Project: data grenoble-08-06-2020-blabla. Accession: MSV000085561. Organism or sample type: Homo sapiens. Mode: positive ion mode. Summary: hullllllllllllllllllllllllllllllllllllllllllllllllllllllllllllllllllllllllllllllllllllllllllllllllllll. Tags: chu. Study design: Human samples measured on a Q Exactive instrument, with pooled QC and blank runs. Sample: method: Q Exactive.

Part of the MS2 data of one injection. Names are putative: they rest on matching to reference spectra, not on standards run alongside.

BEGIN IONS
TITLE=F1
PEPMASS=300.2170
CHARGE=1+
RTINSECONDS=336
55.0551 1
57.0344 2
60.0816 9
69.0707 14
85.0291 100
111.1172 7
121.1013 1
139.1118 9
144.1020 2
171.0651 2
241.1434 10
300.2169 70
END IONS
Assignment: acylcarnitine; CAR 9:1; C16H29NO4; [M+H]+. Double-bond position and branching are not determined.

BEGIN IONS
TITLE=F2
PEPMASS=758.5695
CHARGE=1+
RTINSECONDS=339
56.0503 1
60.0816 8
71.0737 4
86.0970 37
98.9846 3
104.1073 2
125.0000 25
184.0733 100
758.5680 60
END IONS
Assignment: Lipid: PC 34:2 (C42H80NO8P, [M+H]+). Sum composition; the individual chains are not resolved.

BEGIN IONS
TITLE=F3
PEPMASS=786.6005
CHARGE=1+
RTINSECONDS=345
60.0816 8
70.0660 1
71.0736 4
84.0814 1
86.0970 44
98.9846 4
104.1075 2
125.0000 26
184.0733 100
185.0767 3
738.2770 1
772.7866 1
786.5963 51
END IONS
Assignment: [M+H]+ of PC 36:2, C44H84NO8P (rule-based lipid annotation).

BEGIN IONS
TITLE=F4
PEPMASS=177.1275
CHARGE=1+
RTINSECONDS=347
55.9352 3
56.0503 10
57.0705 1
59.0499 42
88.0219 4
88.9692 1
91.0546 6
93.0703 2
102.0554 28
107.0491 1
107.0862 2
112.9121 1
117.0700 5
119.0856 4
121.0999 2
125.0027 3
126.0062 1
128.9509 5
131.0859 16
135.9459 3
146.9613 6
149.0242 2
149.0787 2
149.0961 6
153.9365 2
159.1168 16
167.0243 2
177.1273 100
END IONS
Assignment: The ion is C12H17O+. Confidence 0.93.

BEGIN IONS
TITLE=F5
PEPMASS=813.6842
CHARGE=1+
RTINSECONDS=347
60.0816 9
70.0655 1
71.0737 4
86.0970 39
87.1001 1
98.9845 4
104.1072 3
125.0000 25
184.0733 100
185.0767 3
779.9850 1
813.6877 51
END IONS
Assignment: Lipid: SM 42:2;O2 (C47H93N2O6P, [M+H]+).

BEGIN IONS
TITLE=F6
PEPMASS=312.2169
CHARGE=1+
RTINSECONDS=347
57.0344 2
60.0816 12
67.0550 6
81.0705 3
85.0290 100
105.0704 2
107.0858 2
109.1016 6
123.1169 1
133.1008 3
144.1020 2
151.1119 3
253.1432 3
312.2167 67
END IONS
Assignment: [M+H]+ of CAR 10:2, C17H29NO4 (rule-based lipid annotation).

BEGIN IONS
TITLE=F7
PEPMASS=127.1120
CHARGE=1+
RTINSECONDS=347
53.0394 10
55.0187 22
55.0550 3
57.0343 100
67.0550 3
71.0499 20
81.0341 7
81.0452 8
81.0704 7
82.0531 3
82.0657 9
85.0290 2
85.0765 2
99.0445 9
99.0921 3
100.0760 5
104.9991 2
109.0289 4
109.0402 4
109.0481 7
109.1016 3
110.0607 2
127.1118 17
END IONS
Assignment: Ion C8H15O+, likely [M+H]+ of C8H14O; structure open. Confidence 0.95.
Chance of each structure for C8H14O [M+H]+: octenal, CCCCCC=CC=O (46%); Oct-1-en-3-one, C=CC(=O)CCCCC (20%); 5-methylhept-1-en-3-one, C=CC(=O)CC(C)CC (4%); none of these (30%)

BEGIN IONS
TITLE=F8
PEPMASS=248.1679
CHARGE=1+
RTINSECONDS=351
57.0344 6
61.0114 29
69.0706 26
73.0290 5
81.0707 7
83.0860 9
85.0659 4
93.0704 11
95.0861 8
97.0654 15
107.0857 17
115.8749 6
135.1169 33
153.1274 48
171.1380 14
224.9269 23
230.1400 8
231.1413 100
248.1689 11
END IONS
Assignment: The ion is C12H26NO2S+. Confidence 0.98.

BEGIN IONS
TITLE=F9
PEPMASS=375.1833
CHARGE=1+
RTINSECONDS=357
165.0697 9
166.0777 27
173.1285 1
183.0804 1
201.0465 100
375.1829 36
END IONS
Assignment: Best structure, with high confidence: Hydroxyzine, OCCOCCN1CCN(C(c2ccccc2)c2ccc(Cl)cc2)CC1 (C21H27ClN2O2, [M+H]+). Likely class: Benzene and substituted derivatives. Confidence 0.91.
Chance of each structure for C21H27ClN2O2 [M+H]+: Hydroxyzine, OCCOCCN1CCN(C(c2ccccc2)c2ccc(Cl)cc2)CC1 (91%); none of these (9%)

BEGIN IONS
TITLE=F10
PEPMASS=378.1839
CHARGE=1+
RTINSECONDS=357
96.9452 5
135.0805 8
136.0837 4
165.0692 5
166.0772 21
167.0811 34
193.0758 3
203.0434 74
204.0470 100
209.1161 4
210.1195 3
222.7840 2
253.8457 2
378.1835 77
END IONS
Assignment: Unknown.

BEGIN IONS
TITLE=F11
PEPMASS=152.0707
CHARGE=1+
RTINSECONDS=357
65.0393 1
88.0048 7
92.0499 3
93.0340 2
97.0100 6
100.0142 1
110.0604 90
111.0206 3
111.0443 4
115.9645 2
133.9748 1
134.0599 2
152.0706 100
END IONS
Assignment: Putatively Acetaminophen (C8H9NO2, [M+H]+): CC(=O)Nc1ccc(O)cc1 Alternative with the same formula: 3-Acetamidophenol (CC(=O)Nc1cccc(O)c1). Belongs to Phenols.

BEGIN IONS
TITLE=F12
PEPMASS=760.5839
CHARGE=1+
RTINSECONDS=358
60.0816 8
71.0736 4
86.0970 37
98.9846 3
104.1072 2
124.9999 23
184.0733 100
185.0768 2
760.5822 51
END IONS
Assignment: PC 34:1, C42H82NO8P, [M+H]+; phosphatidylcholine by its class-specific fragments.

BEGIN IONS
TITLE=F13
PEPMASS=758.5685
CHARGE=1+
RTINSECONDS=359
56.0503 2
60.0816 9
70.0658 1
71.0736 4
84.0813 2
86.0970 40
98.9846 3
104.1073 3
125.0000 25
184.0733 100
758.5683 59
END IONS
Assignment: phosphatidylcholine; PC 34:2; C42H80NO8P; [M+H]+.

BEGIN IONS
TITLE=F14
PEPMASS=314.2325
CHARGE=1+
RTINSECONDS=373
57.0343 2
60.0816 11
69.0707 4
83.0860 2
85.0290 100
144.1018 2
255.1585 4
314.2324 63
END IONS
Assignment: CAR 10:1, C17H31NO4, [M+H]+; acylcarnitine by its class-specific fragments.

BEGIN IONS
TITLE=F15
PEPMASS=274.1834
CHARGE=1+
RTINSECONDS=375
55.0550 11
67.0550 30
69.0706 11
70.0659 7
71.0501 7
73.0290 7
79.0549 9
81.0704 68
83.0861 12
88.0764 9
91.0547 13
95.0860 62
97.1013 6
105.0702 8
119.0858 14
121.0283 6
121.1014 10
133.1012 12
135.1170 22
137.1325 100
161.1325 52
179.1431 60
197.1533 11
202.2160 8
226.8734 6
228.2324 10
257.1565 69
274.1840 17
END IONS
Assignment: The ion is C14H28NO2S+. Confidence 0.96.

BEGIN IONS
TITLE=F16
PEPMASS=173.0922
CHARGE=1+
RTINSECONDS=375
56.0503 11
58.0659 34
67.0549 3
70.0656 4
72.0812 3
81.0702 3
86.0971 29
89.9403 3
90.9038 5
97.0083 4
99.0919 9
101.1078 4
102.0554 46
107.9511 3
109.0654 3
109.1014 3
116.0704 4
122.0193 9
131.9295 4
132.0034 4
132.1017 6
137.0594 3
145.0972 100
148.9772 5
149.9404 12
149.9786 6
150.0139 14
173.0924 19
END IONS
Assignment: The ion is C7H13N2O3+. Likely class: Carboxylic acids and derivatives. Confidence 0.99.

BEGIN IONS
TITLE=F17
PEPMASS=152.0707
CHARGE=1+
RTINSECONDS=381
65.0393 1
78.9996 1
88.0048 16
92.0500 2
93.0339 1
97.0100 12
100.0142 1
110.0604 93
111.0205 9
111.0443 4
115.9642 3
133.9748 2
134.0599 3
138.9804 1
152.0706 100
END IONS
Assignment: Best structure, with high confidence: Acetaminophen, CC(=O)Nc1ccc(O)cc1 (C8H9NO2, [M+H]+). Confidence 0.96.
Chance of each structure for C8H9NO2 [M+H]+: Acetaminophen, CC(=O)Nc1ccc(O)cc1 (96%); none of these (4%)

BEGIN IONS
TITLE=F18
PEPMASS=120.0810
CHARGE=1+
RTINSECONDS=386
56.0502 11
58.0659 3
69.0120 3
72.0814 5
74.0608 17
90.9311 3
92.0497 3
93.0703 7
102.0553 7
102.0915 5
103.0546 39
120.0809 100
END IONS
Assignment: The ion is C8H10N+. Confidence 1.00.

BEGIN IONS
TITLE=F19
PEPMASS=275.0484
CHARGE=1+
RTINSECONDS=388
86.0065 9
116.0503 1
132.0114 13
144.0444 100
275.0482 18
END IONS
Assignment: Ion C13H11N2O3S+, likely [M+H]+ of C13H10N2O3S; structure open. Confidence 0.98.
Chance of each structure for C13H10N2O3S [M+H]+: Indolokine A4, O=C(C1=NC(C(=O)O)CS1)c1c[nH]c2ccccc12 (49%); none of these (51%)

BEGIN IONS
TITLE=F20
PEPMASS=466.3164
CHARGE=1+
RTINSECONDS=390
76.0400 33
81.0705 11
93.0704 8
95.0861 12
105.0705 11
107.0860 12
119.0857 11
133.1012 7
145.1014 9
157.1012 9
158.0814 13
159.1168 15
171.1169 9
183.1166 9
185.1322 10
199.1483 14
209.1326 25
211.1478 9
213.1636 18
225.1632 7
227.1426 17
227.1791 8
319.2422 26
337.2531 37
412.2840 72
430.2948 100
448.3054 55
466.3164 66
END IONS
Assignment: Neutral formula C26H43NO6 ([M+H]+); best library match glycocholic acid, SMILES CC(CCC(=O)NCC(=O)O)C1CCC2C3C(O)CC4CC(O)CCC4(C)C3CC(O)C12C. Belongs to Lipids and lipid-like molecules > Steroids and steroid derivatives.

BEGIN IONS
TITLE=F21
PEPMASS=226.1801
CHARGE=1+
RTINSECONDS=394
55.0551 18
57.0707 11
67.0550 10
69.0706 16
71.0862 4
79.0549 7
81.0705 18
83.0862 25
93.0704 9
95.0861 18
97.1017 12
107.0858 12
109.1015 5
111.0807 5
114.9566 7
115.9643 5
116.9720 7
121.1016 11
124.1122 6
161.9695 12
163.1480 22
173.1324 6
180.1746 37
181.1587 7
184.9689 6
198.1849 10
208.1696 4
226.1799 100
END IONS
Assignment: The ion is C13H24NO2+. Confidence 1.00.

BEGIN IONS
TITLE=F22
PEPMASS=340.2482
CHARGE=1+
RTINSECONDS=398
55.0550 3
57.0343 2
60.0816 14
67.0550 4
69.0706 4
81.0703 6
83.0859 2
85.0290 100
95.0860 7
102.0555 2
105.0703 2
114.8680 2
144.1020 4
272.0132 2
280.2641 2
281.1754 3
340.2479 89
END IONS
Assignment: Level 3: CAR 12:2 | C19H33NO4 | [M+H]+.
